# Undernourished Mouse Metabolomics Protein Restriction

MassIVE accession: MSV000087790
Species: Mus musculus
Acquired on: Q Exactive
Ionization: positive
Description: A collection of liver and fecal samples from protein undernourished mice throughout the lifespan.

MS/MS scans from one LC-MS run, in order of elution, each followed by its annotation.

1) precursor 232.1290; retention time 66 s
    84.081: 100 (C5H10N+)
    128.071: 84 (C6H10NO2+)
    127.087: 70 (C6H11N2O+)
    215.103: 62 (C9H15N2O4+ (NH3 lost))
    173.092: 58 (C7H13N2O3+ (C2H5NO lost))
    152.071: 23 (C8H10NO2+ (CH8N2O2 lost))
    198.075: 21
    100.076: 18 (C5H10NO+)
    86.096: 16 (C5H12N+)
    72.081: 10 (C4H10N+)
    87.055: 9 (C3H7N2O+)
    174.128: 7
    197.092: 7 (C9H13N2O3+ (H2O + NH3 lost))
    98.060: 7 (C5H8NO+)
    98.023: 7 (C4H4NO2+)
    99.091: 6 (C5H11N2+)
    55.054: 6 (C4H7+)
    186.124: 5 (C8H16N3O2+ (CH2O2 lost))
    114.055: 5 (C5H8NO2+)
    93.070: 5 (C7H9+)
    110.061: 5 (C6H8NO+)
    56.050: 4 (C3H6N+)
    172.097: 4 (C8H14NO3+ (CH4N2O lost))
Result: C9H18N3O4+; most likely C9H17N3O4 as [M+H]+. No structure assigned. Estimated probability 0.85.
Structure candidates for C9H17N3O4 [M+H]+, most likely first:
48% N-acetylhomocitrulline, CC(=O)NC(CCCCNC(N)=O)C(=O)O
52% not listed

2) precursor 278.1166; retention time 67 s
    83.060: 100 (C4H7N2+)
    84.044: 98 (C4H6NO+)
    260.106: 98 (C10H18N3O3S+ (H2O lost))
    261.090: 40 (C10H17N2O4S+ (NH3 lost))
    150.058: 37 (C5H12NO2S+)
    167.081: 36 (C8H11N2O2+)
    104.053: 29 (C4H10NS+)
    56.050: 28 (C3H6N+)
    213.086: 26 (C9H13N2O4+ (CH7NS lost))
    133.032: 18 (C5H9O2S+)
    61.011: 12 (C2H5S+)
    115.964: 11
    101.071: 10 (C4H9N2O+)
    278.118: 10 (C10H20N3O4S+ precursor)
    243.079: 9 (C10H15N2O3S+ (H2O + NH3 lost))
    91.054: 9 (C7H7+)
    215.085: 8 (C9H15N2O2S+ (CH5NO2 lost))
    129.065: 7 (C5H9N2O2+)
    86.096: 7 (C5H12N+)
    130.050: 6 (C5H8NO3+)
    102.055: 6 (C4H8NO2+)
    86.060: 5 (C4H8NO+)
    195.919: 5
    214.102: 4 (C9H16N3OS+ (CH2O2 + H2O lost))
    105.070: 4 (C8H9+)
    122.060: 4 (C7H8NO+)
Result: C10H20N3O4S+; most likely C10H19N3O4S as [M+H]+. No structure assigned. Estimated probability 1.00.
Structure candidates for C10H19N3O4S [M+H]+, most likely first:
45% Gln-Met, CSCCC(NC(=O)C(N)CCC(N)=O)C(=O)O
55% not listed

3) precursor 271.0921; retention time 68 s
    139.050: 100 (C6H7N2O2+)
    140.034: 39
    122.023: 15 (C6H4NO2+)
    271.092: 10 (C11H15N2O6+ precursor)
    133.049: 6
    57.034: 5 (C3H5O+)
    73.028: 5 (C3H5O2+)
    85.028: 4 (C4H5O2+)
    55.018: 4 (C3H3O+)
Result: Level 3: related to the [M]+ ion of Nicotinamide riboside, NC(=O)c1ccc[n+](C2OC(CO)C(O)C2O)c1, with +O (+15.9949 Da). That gives C11H15N2O6+. The scaffold is a hypothesis.

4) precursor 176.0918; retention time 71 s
    76.039: 100 (C2H6NO2+)
    55.054: 50 (C4H7+)
    128.951: 40
    158.081: 24 (C7H12NO3+ (H2O lost))
    55.935: 24
    101.060: 20 (C5H9O2+ (C2H5NO2 lost))
    83.049: 19 (C5H7O+ (C2H7NO3 lost))
    146.961: 15
    135.945: 13
    90.948: 10
    153.956: 7
    130.123: 7
    158.961: 6
    106.992: 6
    88.968: 5
    74.060: 5 (C3H8NO+)
    107.950: 5
    130.065: 5
Result: C7H14NO4+; most likely C7H13NO4 as [M+H]+. No structure assigned. Estimated probability 0.99.

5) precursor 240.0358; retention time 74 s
    132.011: 100 (C4H6NO2S+)
    122.027: 85 (C3H8NO2S+)
    119.016: 69 (C4H7O2S+)
    71.013: 39 (C3H3O2+)
    86.006: 29 (C3H4NS+)
    76.022: 25 (C2H6NS+)
    77.005: 24 (C2H5OS+)
    74.990: 21 (C2H3OS+)
    192.033: 20 (C6H10NO4S+ (CH4S lost))
    105.000: 14 (C3H5O2S+)
    88.039: 14 (C3H6NO2+)
    75.026: 11 (C3H7S+)
    86.990: 10 (C3H3OS+)
    58.995: 9 (C2H3S+)
    61.011: 8 (C2H5S+)
    70.029: 6 (C3H4NO+)
    136.076: 5
    89.059: 4 (C4H9O2+)
    195.123: 4
Result: C7H14NO4S2+; most likely C7H13NO4S2 as [M+H]+. No structure assigned. Class: Carboxylic acids and derivatives. Estimated probability 0.97.
Structure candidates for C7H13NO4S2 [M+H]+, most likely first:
21% CSC(CC(=O)O)SCC(N)C(=O)O (in silico)
79% not listed

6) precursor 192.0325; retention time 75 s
    132.011: 100 (C4H6NO2S+ (C2H4O2 lost))
    86.006: 37 (C3H4NS+)
    192.032: 17 (C6H10NO4S+ precursor)
    88.039: 15 (C3H6NO2+)
    58.995: 10 (C2H3S+)
    146.027: 9 (C5H8NO2S+ (CH2O2 lost))
    86.990: 9 (C3H3OS+)
    105.000: 9 (C3H5O2S+ (C3H5NO2 lost))
    109.903: 8
    168.940: 6
    146.096: 4
    102.985: 4 (C3H3O2S+ (C3H7NO2 lost))
Result: Ion formula C6H10NO4S+; adduct and structure open. May be an in-source fragment. Estimated probability 1.00.

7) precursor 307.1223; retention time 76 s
    164.082: 100 (C8H10N3O+)
    122.071: 97 (C6H8N3+)
    144.048: 48 (C6H10NOS+)
    307.123: 18 (C14H19N4O2S+ precursor)
    186.022: 12 (C5H6N4O2S+•)
    112.021: 8 (C5H6NS+)
    243.042: 8
    81.045: 7 (C4H5N2+)
    140.017: 5 (C6H6NOS+)
    160.043: 4 (C6H10NO2S+)
    301.683: 4
Result: C14H19N4O2S+; most likely C14H19N4O2S as [M]+. No structure assigned. Estimated probability 0.97.
Structure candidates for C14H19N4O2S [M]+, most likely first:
20% CC(=O)Nc1nc(C)ncc1C[n+]1csc(CCO)c1C (in silico)
9% CC(=O)OCCc1sc[n+](Cc2cnc(C)nc2N)c1C
3% CC(=O)Nc1ccc(C[n+]2csc(CCO)c2C)c(N)n1
68% not listed

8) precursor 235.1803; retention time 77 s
    86.096: 100 (C5H12N+)
    235.182: 22 (C14H23N2O+ precursor)
    113.964: 13
    58.065: 5 (C3H8N+)
Result: C14H23N2O+; most likely C14H22N2O as [M+H]+. No structure assigned. Estimated probability 0.98.

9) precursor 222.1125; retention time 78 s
    222.112: 100 (C12H16NO3+ precursor)
    119.049: 45 (C8H7O+)
    58.065: 36 (C3H8N+)
    91.054: 28 (C7H7+)
    135.044: 27 (C8H7O2+ (C4H9NO lost))
    178.123: 24 (C11H16NO+ (CO2 lost))
    128.071: 24 (C6H10NO2+ (C6H6O lost))
    176.074: 16
    163.039: 16 (C9H7O3+ (C3H9N lost))
    134.027: 15
    107.049: 11 (C7H7O+)
    88.021: 10
    118.041: 10 (C8H6O+•)
    134.873: 8
    197.221: 8
    61.011: 7
    56.050: 7 (C3H6N+)
    68.049: 7 (C4H6N+)
    81.006: 6
    59.073: 6
Result: Ion formula C12H16NO3+; adduct and structure open. Estimated probability 1.00.

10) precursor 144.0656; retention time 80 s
    98.060: 100 (C5H8NO+ (CH2O2 lost))
    84.960: 67
    144.065: 29 (C6H10NO3+ precursor)
    116.972: 29
    88.039: 21 (C3H6NO2+ (C3H4O lost))
    70.065: 17 (C4H8N+ (C2H2O3 lost))
    117.980: 11
    98.096: 10
    58.943: 9
    121.966: 8
    55.018: 7 (C3H3O+ (C3H7NO2 lost))
    69.034: 7 (C4H5O+ (C2H5NO2 lost))
    116.107: 6
    102.970: 6
    85.065: 5 (C5H9O+ (CHNO2 lost))
    84.081: 5
    121.056: 5
    56.049: 4 (C3H6N+ (C3H4O3 lost))
Result: Ion formula C6H10NO3+; adduct and structure open. Estimated probability 0.99.

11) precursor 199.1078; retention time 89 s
    74.096: 100 (C4H12N+)
    72.081: 39 (C4H10N+)
    199.108: 29 (C9H15N2O3+ precursor)
    100.075: 26 (C5H10NO+ (C4H5NO2 lost))
    140.070: 23 (C7H10NO2+ (C2H5NO lost))
    55.054: 13 (C4H7+)
    69.070: 12 (C5H9+)
    83.085: 11 (C6H11+)
    93.070: 11 (C7H9+)
    153.102: 10 (C8H13N2O+ (CH2O2 lost))
    70.065: 10 (C4H8N+)
    72.044: 9 (C3H6NO+)
    81.070: 7 (C6H9+)
    157.097: 7 (C7H13N2O2+ (C2H2O lost))
    171.113: 6 (C8H15N2O2+ (CO lost))
    181.098: 6 (C9H13N2O2+ (H2O lost))
    57.070: 4 (C4H9+)
    69.953: 4
Result: C9H15N2O3+; most likely C9H14N2O3 as [M+H]+. No structure assigned. Estimated probability 0.71.

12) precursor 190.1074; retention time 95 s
    69.070: 100 (C5H9+)
    76.039: 72 (C2H6NO2+)
    172.096: 56 (C8H14NO3+ (H2O lost))
    144.102: 52 (C7H14NO2+ (CH2O2 lost))
    85.065: 38 (C5H9O+)
    102.091: 32 (C5H12NO+ (C3H4O3 lost))
    107.906: 30
    84.081: 26 (C5H10N+)
    166.943: 23
    154.086: 16 (C8H12NO2+ (2 H2O lost))
    60.045: 16 (C2H6NO+)
    73.065: 11 (C4H9O+)
    115.075: 10 (C6H11O2+ (C2H5NO2 lost))
    130.086: 10 (C6H12NO2+ (C2H4O2 lost))
    67.054: 9 (C5H7+)
    148.097: 9 (C6H14NO3+ (C2H2O lost))
    126.091: 9 (C7H12NO+ (CH2O2 + H2O lost))
    111.044: 8 (C6H7O2+ (C2H9NO2 lost))
    173.082: 8 (C8H13O4+ (NH3 lost))
    137.060: 8 (C8H9O2+ (2 H2O + NH3 lost))
    162.091: 8
    166.987: 7
    113.963: 7
    109.101: 7
    148.977: 7
    97.065: 7 (C6H9O+ (C2H7NO3 lost))
    74.024: 7 (C2H4NO2+)
    147.067: 7
    125.916: 7
    148.932: 6
    51.934: 6
    55.054: 6 (C4H7+)
    66.909: 5
Result: Ion formula C8H16NO4+; adduct and structure open. Class: Carboxylic acids and derivatives. Estimated probability 1.00.

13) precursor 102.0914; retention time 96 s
    60.045: 100 (C2H6NO+ (C3H6 lost))
    102.091: 68 (C5H12NO+ precursor)
    57.070: 11 (C4H9+ (CH3NO lost))
    74.060: 10 (C3H8NO+ (C2H4 lost))
    85.028: 9
    84.081: 4 (C5H10N+ (H2O lost))
    56.050: 4 (C3H6N+ (C2H6O lost))
Result: Ion formula C5H12NO+; adduct and structure open. Estimated probability 1.00.

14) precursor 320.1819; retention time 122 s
    173.129: 100 (C8H17N2O2+)
    86.096: 91 (C5H12N+)
    201.123: 37 (C9H17N2O3+)
    60.044: 20 (C2H6NO+)
    128.107: 16 (C7H14NO+)
    87.055: 10 (C3H7N2O+)
    302.170: 6 (C13H24N3O5+ (H2O lost))
    120.066: 6 (C4H10NO3+)
    187.203: 4
    69.070: 4 (C5H9+)
Result: C13H26N3O6+; most likely C13H25N3O6 as [M+H]+. No structure assigned. Estimated probability 1.00.
Structure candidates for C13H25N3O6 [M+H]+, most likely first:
43% Ser-Ile-Thr, CCC(C)C(NC(=O)C(N)CO)C(=O)NC(C(=O)O)C(C)O
7% Ser-Leu-Thr, CC(C)CC(NC(=O)C(N)CO)C(=O)NC(C(=O)O)C(C)O
50% not listed

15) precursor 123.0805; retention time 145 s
    123.080: 100 (C8H11O+ precursor)
    95.049: 27 (C6H7O+ (C2H4 lost))
    96.044: 8
    67.054: 7 (C5H7+ (C3H4O lost))
    95.085: 5 (C7H11+ (CO lost))
    81.070: 5 (C6H9+ (C2H2O lost))
    112.039: 4
    105.045: 2
    111.845: 2
    78.002: 2
    56.902: 2
    53.039: 2 (C4H5+ (C4H6O lost))
Result: C8H11O+; most likely C8H10O as [M+H]+. No structure assigned. Estimated probability 0.92.
Structure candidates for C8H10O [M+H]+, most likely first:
33% 4-Ethylphenol, CCc1ccc(O)cc1
5% 2-Ethylphenol, CCc1ccccc1O
5% 3-Ethylphenol, CCc1cccc(O)c1
57% not listed

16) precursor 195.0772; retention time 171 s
    120.045: 100 (C7H6NO+ (C2H5NO2 lost))
    89.060: 10
    138.066: 10
    92.050: 8 (C6H6N+)
Result: C9H11N2O3+; most likely C9H10N2O3 as [M+H]+. No structure assigned. Estimated probability 0.99.
Structure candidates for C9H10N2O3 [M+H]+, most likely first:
30% 4-Aminohippuric acid, Nc1ccc(C(=O)NCC(=O)O)cc1
5% 2-Aminohippuric acid, Nc1ccccc1C(=O)NCC(=O)O
65% not listed

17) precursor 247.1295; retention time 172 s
    86.097: 100 (C5H12N+)
    201.124: 59 (C9H17N2O3+ (CH2O2 lost))
    88.039: 57 (C3H6NO2+)
    132.102: 52 (C6H14NO2+)
    247.128: 27 (C10H19N2O5+ precursor)
    212.092: 20 (C10H14NO4+ (H2O + NH3 lost))
    141.102: 17 (C7H13N2O+)
    70.029: 15 (C3H4NO+)
    110.024: 14 (C5H4NO2+)
    187.108: 14 (C8H15N2O3+ (C2H4O2 lost))
    69.070: 10 (C5H9+)
    229.119: 10 (C10H17N2O4+ (H2O lost))
    113.108: 9 (C6H13N2+)
    166.086: 9 (C9H12NO2+ (CH7NO3 lost))
    98.984: 6
    84.038: 6
    107.066: 5
    73.028: 5 (C3H5O2+)
    85.998: 5
Result: C10H19N2O5+; most likely C10H18N2O5 as [M+H]+. No structure assigned. Estimated probability 0.93.
Structure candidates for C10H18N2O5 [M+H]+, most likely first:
43% beta-Aspartylleucine, CC(C)CC(NC(=O)CC(N)C(=O)O)C(=O)O
3% Asp-Ile, CCC(C)C(NC(=O)C(N)CC(=O)O)C(=O)O
54% not listed

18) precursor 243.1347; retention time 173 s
    86.097: 100 (C5H12N+)
    84.045: 94 (C4H6NO+)
    132.102: 58 (C6H14NO2+)
    197.129: 58 (C10H17N2O2+ (CH2O2 lost))
    243.135: 30 (C11H19N2O4+ precursor)
    138.091: 10 (C8H12NO+)
    219.968: 9
    179.141: 8
    139.982: 8
    217.853: 8
    94.963: 7
    94.879: 7
    70.058: 6
    51.900: 5
Result: Ion formula C11H19N2O4+; adduct and structure open. Estimated probability 1.00.
